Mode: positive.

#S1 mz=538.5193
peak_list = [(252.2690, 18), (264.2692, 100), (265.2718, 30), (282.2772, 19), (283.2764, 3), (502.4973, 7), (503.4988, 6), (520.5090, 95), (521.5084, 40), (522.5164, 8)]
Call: Cer 18:1;O2/16:0, C34H67NO3, [M+H]+ (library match). Class: ceramide. It comes off at 9.9 min.
Assigned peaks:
520.5090 C34H66NO2+ (H2O lost)
502.4973 C34H64NO+ (2 H2O lost)
264.2692 C18H34N+
252.2690 C17H34N+

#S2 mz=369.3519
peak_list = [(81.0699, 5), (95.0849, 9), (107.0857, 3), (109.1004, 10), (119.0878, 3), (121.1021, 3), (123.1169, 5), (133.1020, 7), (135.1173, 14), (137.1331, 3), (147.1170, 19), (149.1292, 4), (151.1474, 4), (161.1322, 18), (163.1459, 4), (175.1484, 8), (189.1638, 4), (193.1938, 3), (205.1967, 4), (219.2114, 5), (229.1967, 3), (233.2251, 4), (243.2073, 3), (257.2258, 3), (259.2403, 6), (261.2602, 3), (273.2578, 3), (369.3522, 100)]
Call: Ion formula C27H45+; adduct and structure open. Class: Steroids and steroid derivatives. Confidence 1.00. It comes off at 9.6 min.
Assigned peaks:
369.3522 C27H45+ precursor
273.2578 C20H33+ (C7H12 lost)
257.2258 C19H29+ (C8H16 lost)
219.2114 C16H27+ (C11H18 lost)
189.1638 C14H21+ (C13H24 lost)
175.1484 C13H19+ (C14H26 lost)
161.1322 C12H17+
151.1474 C11H19+
147.1170 C11H15+
137.1331 C10H17+
135.1173 C10H15+
133.1020 C10H13+
123.1169 C9H15+
121.1021 C9H13+
109.1004 C8H13+
107.0857 C8H11+
95.0849 C7H11+
81.0699 C6H9+

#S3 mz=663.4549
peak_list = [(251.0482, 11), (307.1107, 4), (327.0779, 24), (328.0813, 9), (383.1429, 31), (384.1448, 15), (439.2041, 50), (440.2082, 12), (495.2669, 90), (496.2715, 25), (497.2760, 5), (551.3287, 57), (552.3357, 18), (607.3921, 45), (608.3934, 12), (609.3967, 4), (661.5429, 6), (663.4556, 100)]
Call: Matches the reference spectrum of Tris(2,4-di-tert-butylphenyl)phosphate. Formula C42H63O4P, ion [M+H]+, structure CC(C)(C)c1ccc(OP(=O)(Oc2ccc(C(C)(C)C)cc2C(C)(C)C)Oc2ccc(C(C)(C)C)cc2C(C)(C)C)c(C(C)(C)C)c1. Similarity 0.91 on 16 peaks. It comes off at 10.3 min.
Assigned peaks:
663.4556 C42H64O4P+ precursor
607.3921 C38H56O4P+ (C4H8 lost)
552.3357 C34H49O4P+•
551.3287 C34H48O4P+ (C8H16 lost)
495.2669 C30H40O4P+ (C12H24 lost)
439.2041 C26H32O4P+
327.0779 C18H16O4P+

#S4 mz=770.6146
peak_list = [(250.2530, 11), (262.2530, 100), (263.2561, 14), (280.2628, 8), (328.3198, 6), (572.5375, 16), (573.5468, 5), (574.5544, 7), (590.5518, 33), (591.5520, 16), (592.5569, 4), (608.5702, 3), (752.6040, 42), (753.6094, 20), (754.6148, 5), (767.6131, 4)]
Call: Ion formula C44H84NO9+; adduct and structure open. Class: Sphingolipids. Confidence 0.99. It comes off at 9.7 min.
Assigned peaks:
752.6040 C44H82NO8+ (H2O lost)
591.5520 C42H71O+ (C2H13NO8 lost)
590.5518 C38H72NO3+ (C6H12O6 lost)
574.5544 C38H72NO2+ (C6H12O7 lost)
573.5468 C35H73O5+ (C9H11NO4 lost)
280.2628 C18H34NO+
262.2530 C18H32N+
250.2530 C17H32N+

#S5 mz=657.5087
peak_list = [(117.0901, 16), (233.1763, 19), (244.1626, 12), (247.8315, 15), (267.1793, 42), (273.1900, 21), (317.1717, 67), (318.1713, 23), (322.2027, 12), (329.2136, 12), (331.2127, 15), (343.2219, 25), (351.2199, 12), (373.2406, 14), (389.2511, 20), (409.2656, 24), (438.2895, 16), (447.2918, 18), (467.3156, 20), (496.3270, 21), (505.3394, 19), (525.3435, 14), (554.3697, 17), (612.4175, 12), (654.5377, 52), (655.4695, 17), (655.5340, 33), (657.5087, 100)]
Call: Not annotated. It comes off at 10.1 min.

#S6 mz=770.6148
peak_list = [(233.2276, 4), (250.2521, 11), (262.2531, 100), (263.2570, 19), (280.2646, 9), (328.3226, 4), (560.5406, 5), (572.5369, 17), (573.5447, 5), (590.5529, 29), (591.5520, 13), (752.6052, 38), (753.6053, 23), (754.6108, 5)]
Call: Likely formula C44H83NO9 ([M+H]+, ion C44H84NO9+). Class: Sphingolipids. Confidence 0.99. It comes off at 9.6 min.
Assigned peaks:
752.6052 C44H82NO8+ (H2O lost)
591.5520 C42H71O+ (C2H13NO8 lost)
590.5529 C38H72NO3+ (C6H12O6 lost)
573.5447 C35H73O5+ (C9H11NO4 lost)
560.5406 C37H70NO2+
280.2646 C18H34NO+
262.2531 C18H32N+

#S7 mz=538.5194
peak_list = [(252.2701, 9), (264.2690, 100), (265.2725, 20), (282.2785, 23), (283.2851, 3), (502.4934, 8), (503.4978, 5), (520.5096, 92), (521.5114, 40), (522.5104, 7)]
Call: Fragments are those of a ceramide. Mass fits Cer 18:1;O2/16:0, C34H67NO3, as [M+H]+. It comes off at 9.9 min.
Assigned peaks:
520.5096 C34H66NO2+ (H2O lost)
282.2785 C18H36NO+
264.2690 C18H34N+

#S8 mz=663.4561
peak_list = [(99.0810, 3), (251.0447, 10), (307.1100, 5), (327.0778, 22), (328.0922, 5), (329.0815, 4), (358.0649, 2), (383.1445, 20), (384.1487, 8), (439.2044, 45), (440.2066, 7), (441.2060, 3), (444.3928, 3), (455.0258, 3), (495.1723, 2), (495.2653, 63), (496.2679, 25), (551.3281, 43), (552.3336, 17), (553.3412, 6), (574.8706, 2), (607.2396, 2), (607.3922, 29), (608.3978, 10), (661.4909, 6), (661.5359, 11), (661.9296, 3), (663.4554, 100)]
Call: [M+H]+, C42H63O4P, CC(C)(C)c1ccc(OP(=O)(Oc2ccc(C(C)(C)C)cc2C(C)(C)C)Oc2ccc(C(C)(C)C)cc2C(C)(C)C)c(C(C)(C)C)c1, Tris(2,4-di-tert-butylphenyl)phosphate [level 2]. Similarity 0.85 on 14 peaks. It comes off at 10.3 min.
Assigned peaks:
663.4554 C42H64O4P+ precursor
607.3922 C38H56O4P+ (C4H8 lost)
551.3281 C34H48O4P+ (C8H16 lost)
495.2653 C30H40O4P+ (C12H24 lost)
439.2044 C26H32O4P+
327.0778 C18H16O4P+

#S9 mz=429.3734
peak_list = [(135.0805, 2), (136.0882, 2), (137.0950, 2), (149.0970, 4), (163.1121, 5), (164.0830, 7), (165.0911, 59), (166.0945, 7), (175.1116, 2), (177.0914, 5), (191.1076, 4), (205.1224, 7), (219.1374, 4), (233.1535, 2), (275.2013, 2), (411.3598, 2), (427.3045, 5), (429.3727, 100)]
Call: Ion formula C29H49O2+; adduct and structure open. Class: Prenol lipids. Confidence 0.98. It comes off at 9.7 min.
Assigned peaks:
429.3727 C29H49O2+ precursor
219.1374 C14H19O2+
205.1224 C13H17O2+
191.1076 C12H15O2+
177.0914 C11H13O2+
165.0911 C10H13O2+
164.0830 C10H12O2+•
163.1121 C11H15O+
149.0970 C10H13O+

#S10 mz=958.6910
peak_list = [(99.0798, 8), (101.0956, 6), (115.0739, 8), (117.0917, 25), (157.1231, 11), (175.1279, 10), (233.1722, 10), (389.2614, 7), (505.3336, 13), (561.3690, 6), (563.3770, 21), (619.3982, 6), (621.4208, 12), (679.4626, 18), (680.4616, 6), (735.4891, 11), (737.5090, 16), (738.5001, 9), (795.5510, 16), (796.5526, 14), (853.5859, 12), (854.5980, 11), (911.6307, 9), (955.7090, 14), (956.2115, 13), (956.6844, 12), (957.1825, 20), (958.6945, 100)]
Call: Unassigned. It comes off at 9.7 min.

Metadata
Organism: Homo sapiens
MS platform: maXis
Study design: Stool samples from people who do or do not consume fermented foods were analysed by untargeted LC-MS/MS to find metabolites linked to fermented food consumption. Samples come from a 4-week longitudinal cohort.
Material: feces
Data set: Danone fermentation study
Tags: fecal, fermentation, fermented foods
Accession: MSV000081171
